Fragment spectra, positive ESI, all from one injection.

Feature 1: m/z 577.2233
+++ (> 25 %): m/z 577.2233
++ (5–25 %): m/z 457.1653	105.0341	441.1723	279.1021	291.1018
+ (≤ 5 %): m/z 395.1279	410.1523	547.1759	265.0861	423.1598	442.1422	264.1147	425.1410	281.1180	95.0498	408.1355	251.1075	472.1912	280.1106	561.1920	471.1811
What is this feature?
Unknown. Observed at 539 s.

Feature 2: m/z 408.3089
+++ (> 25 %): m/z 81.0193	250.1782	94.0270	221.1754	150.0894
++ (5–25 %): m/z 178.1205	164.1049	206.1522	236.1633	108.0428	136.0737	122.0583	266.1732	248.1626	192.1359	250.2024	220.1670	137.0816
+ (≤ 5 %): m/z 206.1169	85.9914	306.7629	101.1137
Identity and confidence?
Unknown. Observed at 546 s.

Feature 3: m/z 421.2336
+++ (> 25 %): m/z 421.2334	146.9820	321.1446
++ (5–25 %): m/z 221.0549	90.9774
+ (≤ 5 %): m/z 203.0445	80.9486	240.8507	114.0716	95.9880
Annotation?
C18H39NaO7P+; most likely C18H39O7P as [M+Na]+. No structure assigned. Likely class: Organic phosphoric acids and derivatives. Observed at 384 s.
Possible structures for C18H39O7P [M+Na]+ (probability): 0.17 Tri(butoxyethyl)phosphate, CCCCOCCOP(=O)(OCCOCCCC)OCCOCCCC; 0.83 not listed
Assigned peaks: 146.9820 = C2H5NaO4P+; 203.0445 = C6H13NaO4P+; 321.1446 = C12H27NaO6P+; 421.2334 = C18H39NaO7P+ (precursor)

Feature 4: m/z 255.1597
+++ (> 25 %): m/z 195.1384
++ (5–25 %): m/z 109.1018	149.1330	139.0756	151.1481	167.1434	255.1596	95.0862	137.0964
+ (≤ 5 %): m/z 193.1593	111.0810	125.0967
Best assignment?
Composition C14H23O4+; not identified further. Observed at 289 s.
Assigned peaks: 95.0862 = C7H11+; 109.1018 = C8H13+; 111.0810 = C7H11O+; 125.0967 = C8H13O+; 137.0964 = C9H13O+; 139.0756 = C8H11O2+; 149.1330 = C11H17+; 151.1481 = C11H19+; 167.1434 = C11H19O+ (loss of C3H4O3); 193.1593 = C13H21O+ (loss of CH2O3); 195.1384 = C12H19O2+ (loss of C2H4O2); 255.1596 = C14H23O4+ (precursor)

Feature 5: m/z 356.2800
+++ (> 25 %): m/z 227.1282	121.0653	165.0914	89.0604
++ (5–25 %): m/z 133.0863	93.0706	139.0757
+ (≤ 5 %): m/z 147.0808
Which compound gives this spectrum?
Composition C20H38NO4+; not identified further. Likely class: Benzene and substituted derivatives. Observed at 380 s.
Assigned peaks: 93.0706 = C7H9+; 121.0653 = C8H9O+; 139.0757 = C8H11O2+; 147.0808 = C10H11O+; 165.0914 = C10H13O2+; 227.1282 = C12H19O4+

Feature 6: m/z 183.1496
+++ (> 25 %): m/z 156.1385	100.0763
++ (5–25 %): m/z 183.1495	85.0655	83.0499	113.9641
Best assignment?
Composition C10H19N2O+; not identified further. Observed at 240 s.
Assigned peaks: 83.0499 = C5H7O+; 85.0655 = C5H9O+ (loss of C5H10N2); 100.0763 = C5H10NO+ (loss of C5H9N); 156.1385 = C9H18NO+ (loss of HCN); 183.1495 = C10H19N2O+ (precursor)

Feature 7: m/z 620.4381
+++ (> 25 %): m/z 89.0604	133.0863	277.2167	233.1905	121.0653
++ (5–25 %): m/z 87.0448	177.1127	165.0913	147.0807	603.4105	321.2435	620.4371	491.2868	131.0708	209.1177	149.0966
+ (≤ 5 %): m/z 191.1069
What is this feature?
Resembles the [M+NH4]+ spectrum of Nonoxynol-9 (CCCCCCCCCc1ccc(OCCOCCOCCOCCOCCOCCOCCOCCOCCO)cc1, m/z 634.4525); the precursor differs by -CH2. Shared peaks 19, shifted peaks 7. Formula C32H58O10, [M+NH4]+. Most simply one CH2 fewer (demethylated form or lower homolog), position undetermined. The scaffold is a hypothesis. Observed at 369 s.
Assigned peaks: 87.0448 = C4H7O2+; 89.0604 = C4H9O2+; 121.0653 = C8H9O+; 131.0708 = C6H11O3+; 133.0863 = C6H13O3+; 147.0807 = C10H11O+; 149.0966 = C10H13O+; 165.0913 = C10H13O2+; 177.1127 = C8H17O4+; 191.1069 = C12H15O2+; 209.1177 = C12H17O3+; 233.1905 = C16H25O+; 277.2167 = C18H29O2+; 321.2435 = C20H33O3+; 491.2868 = C24H43O10+; 620.4371 = C32H62NO10+ (precursor)

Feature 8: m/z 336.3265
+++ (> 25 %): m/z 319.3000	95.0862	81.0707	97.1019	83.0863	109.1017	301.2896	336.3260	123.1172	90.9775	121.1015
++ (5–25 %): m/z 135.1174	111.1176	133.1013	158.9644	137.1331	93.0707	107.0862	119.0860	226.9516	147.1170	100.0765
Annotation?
C22H42NO+; most likely C22H41NO as [M+H]+. No structure assigned. Observed at 581 s.
Assigned peaks: 81.0707 = C6H9+; 83.0863 = C6H11+; 93.0707 = C7H9+; 95.0862 = C7H11+; 97.1019 = C7H13+; 100.0765 = C5H10NO+; 107.0862 = C8H11+; 109.1017 = C8H13+; 111.1176 = C8H15+; 119.0860 = C9H11+; 121.1015 = C9H13+; 123.1172 = C9H15+; 133.1013 = C10H13+; 135.1174 = C10H15+; 137.1331 = C10H17+; 147.1170 = C11H15+; 301.2896 = C22H37+ (loss of H2O + NH3); 319.3000 = C22H39O+ (loss of NH3); 336.3260 = C22H42NO+ (precursor)

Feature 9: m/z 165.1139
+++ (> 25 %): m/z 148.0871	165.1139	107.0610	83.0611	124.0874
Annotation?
Composition C8H13N4+; not identified further. Observed at 534 s.
Assigned peaks: 83.0611 = C4H7N2+ (loss of C4H6N2); 107.0610 = C6H7N2+ (loss of C2H6N2); 124.0874 = C6H10N3+ (loss of C2H3N); 148.0871 = C8H10N3+ (loss of NH3); 165.1139 = C8H13N4+ (precursor)

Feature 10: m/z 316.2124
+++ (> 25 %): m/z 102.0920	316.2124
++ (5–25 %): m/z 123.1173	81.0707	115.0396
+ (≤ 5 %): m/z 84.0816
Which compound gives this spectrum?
C16H30NO5+; most likely C16H29NO5 as [M+H]+. No structure assigned. Likely class: Fatty Acyls. Observed at 154 s.
Possible structures for C16H29NO5 [M+H]+ (probability): 0.11 COC(=O)CCC(=O)OCCN1C(C)(C)CC(O)CC1(C)C; 0.03 CC1(C)CC(OC(=O)CCCC(=O)O)CC(C)(C)N1CCO (in silico); 0.03 COC(=O)CCC(=O)OC1CC(C)(C)N(CCO)C(C)(C)C1 (in silico); 0.83 not listed
Assigned peaks: 81.0707 = C6H9+; 84.0816 = C5H10N+; 102.0920 = C5H12NO+; 115.0396 = C5H7O3+; 123.1173 = C9H15+; 316.2124 = C16H30NO5+ (precursor)

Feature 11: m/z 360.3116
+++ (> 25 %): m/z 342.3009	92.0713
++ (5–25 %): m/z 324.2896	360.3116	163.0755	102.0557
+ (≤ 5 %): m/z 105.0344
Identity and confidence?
C20H42NO4+; most likely C20H41NO4 as [M+H]+. No structure assigned. Observed at 394 s.
Assigned peaks: 92.0713 = C3H10NO2+; 102.0557 = C4H8NO2+; 105.0344 = C7H5O+; 342.3009 = C20H40NO3+ (loss of H2O); 360.3116 = C20H42NO4+ (precursor)

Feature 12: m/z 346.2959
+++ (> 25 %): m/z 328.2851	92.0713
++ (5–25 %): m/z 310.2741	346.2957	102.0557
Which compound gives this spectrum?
C19H40NO4+; most likely C19H39NO4 as [M+H]+. No structure assigned. Observed at 367 s.
Possible structures for C19H39NO4 [M+H]+ (probability): 0.14 CCCCCCCCCCCCCCC(O)C(=O)NC(CO)CO (in silico); 0.86 not listed
Assigned peaks: 92.0713 = C3H10NO2+; 102.0557 = C4H8NO2+; 328.2851 = C19H38NO3+ (loss of H2O); 346.2957 = C19H40NO4+ (precursor)

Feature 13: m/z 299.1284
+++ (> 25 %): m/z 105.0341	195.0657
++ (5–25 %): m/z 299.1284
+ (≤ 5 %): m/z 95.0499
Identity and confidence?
C18H19O4+; most likely C18H18O4 as [M+H]+. No structure assigned. Observed at 324 s.
Possible structures for C18H18O4 [M+H]+ (probability): 0.11 4-benzoyloxybutyl benzoate, O=C(OCCCCOC(=O)c1ccccc1)c1ccccc1; 0.04 1-phenyl-3-(2,3,4-trimethoxyphenyl)prop-2-en-1-one, COc1ccc(C=CC(=O)c2ccccc2)c(OC)c1OC; 0.85 not listed
Assigned peaks: 95.0499 = C6H7O+; 105.0341 = C7H5O+; 195.0657 = C10H11O4+; 299.1284 = C18H19O4+ (precursor)

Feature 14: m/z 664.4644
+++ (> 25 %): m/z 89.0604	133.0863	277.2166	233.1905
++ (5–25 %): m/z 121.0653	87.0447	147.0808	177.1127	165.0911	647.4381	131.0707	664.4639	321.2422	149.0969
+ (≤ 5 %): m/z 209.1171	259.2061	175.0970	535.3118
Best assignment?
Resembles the [M+NH4]+ spectrum of Nonoxynol-9 (CCCCCCCCCc1ccc(OCCOCCOCCOCCOCCOCCOCCOCCOCCO)cc1, m/z 634.4525); the precursor differs by +CH2O. 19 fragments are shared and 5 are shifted. That gives C34H62O11 ([M+NH4]+). The scaffold is a hypothesis. Observed at 367 s.
Assigned peaks: 87.0447 = C4H7O2+; 89.0604 = C4H9O2+; 121.0653 = C8H9O+; 131.0707 = C6H11O3+; 133.0863 = C6H13O3+; 147.0808 = C10H11O+; 149.0969 = C10H13O+; 165.0911 = C10H13O2+; 175.0970 = C8H15O4+; 177.1127 = C8H17O4+; 277.2166 = C18H29O2+; 647.4381 = C34H63O11+ (loss of NH3); 664.4639 = C34H66NO11+ (precursor)

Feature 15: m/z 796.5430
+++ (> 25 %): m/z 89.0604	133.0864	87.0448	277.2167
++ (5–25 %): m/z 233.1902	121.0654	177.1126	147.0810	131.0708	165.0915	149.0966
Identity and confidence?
C40H78NO14+; most likely C40H74O14 as [M+NH4]+. No structure assigned. Likely class: Benzene and substituted derivatives. Observed at 363 s.
Possible structures for C40H74O14 [M+NH4]+ (probability): 0.48 Triton X-100.13, CC(C)(C)CC(C)(C)c1ccc(OCCOCCOCCOCCOCCOCCOCCOCCOCCOCCOCCOCCOCCO)cc1; 0.15 CCCCCCCCc1ccc(OCCOCCOCCOCCOCCOCCOCCOCCOCCOCCOCCOCCOCCO)cc1; 0.37 not listed
Assigned peaks: 87.0448 = C4H7O2+; 89.0604 = C4H9O2+; 121.0654 = C8H9O+; 131.0708 = C6H11O3+; 133.0864 = C6H13O3+; 147.0810 = C10H11O+; 149.0966 = C10H13O+; 165.0915 = C10H13O2+; 177.1126 = C8H17O4+; 233.1902 = C16H25O+; 277.2167 = C18H29O2+

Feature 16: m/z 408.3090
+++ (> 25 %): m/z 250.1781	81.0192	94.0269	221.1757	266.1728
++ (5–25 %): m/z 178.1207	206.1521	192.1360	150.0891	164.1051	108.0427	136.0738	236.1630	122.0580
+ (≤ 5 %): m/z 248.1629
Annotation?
Not annotated. Observed at 535 s.

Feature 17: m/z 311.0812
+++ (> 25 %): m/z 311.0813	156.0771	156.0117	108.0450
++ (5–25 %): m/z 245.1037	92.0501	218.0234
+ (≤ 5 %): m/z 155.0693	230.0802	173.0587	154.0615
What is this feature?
[M+H]+ of Sulfadimethoxine (C12H14N4O4S); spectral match. COc1cc(NS(=O)(=O)c2ccc(N)cc2)nc(OC)n1. Class: Benzenoids > Benzene and substituted derivatives. Observed at 243 s.
Assigned peaks: 92.0501 = C6H6N+ from *c1ccc(N)cc1; 108.0450 = C6H6NO+; 154.0615 = C6H8N3O2+ from *Nc1cc(OC)nc(OC)n1; 156.0117 = C6H6NO2S+ from *S(=O)(=O)c1ccc(N)cc1; 156.0771 = C6H10N3O2+ from *Nc1cc(OC)nc(OC)n1; 218.0234 = C6H8N3O4S+ from *S(=O)(=O)Nc1cc(OC)nc(OC)n1; 245.1037 = C12H13N4O2+ (loss of H2O2S); 311.0813 = C12H15N4O4S+ (precursor)

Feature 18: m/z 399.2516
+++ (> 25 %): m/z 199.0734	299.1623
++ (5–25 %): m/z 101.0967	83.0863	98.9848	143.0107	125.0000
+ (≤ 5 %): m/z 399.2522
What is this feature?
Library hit: Tri(butoxyethyl)phosphate; C18H39O7P; [M+H]+; O(CCOCCCC)P(=O)(OCCOCCCC)OCCOCCCC. Regioisomers cannot be ruled out by MS2. Compound class: Organic phosphoric acids and derivatives. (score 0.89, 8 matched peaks). Observed at 383 s.
Assigned peaks: 83.0863 = C6H11+; 98.9848 = H4O4P+; 101.0967 = C6H13O+ from *CCOCCCC; 125.0000 = C2H6O4P+; 143.0107 = C2H8O5P+; 199.0734 = C6H16O5P+; 299.1623 = C12H28O6P+ from *OP(=O)(OCCOCCCC)OCCOCCCC; 399.2522 = C18H40O7P+ (precursor)

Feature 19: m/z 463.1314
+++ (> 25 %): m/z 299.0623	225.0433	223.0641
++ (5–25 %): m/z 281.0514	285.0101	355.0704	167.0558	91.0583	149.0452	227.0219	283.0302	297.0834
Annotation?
Level 2: C23H25F3N2O5S | [M+H-2H2O]+ | CC1CN(c2ccc(OC(F)(F)F)cc2)CC(C)N1S(=O)(=O)c1cccc2c1CC(C(=O)O)C2. Observed at 470 s.
Assigned peaks: 91.0583 = C4H11S+; 281.0514 = C16H11NO2S+•; 297.0834 = C20H10FN2+; 299.0623 = C16H13NO3S+•; 355.0704 = C19H10F3N2O2+

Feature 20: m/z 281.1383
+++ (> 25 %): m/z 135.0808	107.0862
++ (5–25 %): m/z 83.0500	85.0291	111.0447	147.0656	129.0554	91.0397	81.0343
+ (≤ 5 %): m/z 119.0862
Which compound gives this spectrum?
Composition C15H21O5+; not identified further. Observed at 317 s.
Possible structures for C15H22O6 [M+H-H2O]+ (probability): 0.09 Cc1ccc(C2OC(CO)C(O)C(C(O)CO)O2)cc1C; 0.05 Cc1ccc(C2OCC(O)C(C(O)C(O)CO)O2)c(C)c1; 0.86 not listed
Assigned peaks: 81.0343 = C5H5O+; 83.0500 = C5H7O+; 85.0291 = C4H5O2+; 91.0397 = C3H7O3+; 107.0862 = C8H11+; 111.0447 = C6H7O2+; 119.0862 = C9H11+; 129.0554 = C6H9O3+; 135.0808 = C9H11O+; 147.0656 = C6H11O4+

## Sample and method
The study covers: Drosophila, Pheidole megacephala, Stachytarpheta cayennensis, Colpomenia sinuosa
MS platform: Q Exactive
Sample: extract: methanol-water (7:3); latitude and longitude as deposited: 21.62 N, 158.02 W; method: C18 reverse phase, positive mode, Q Exactive
Study: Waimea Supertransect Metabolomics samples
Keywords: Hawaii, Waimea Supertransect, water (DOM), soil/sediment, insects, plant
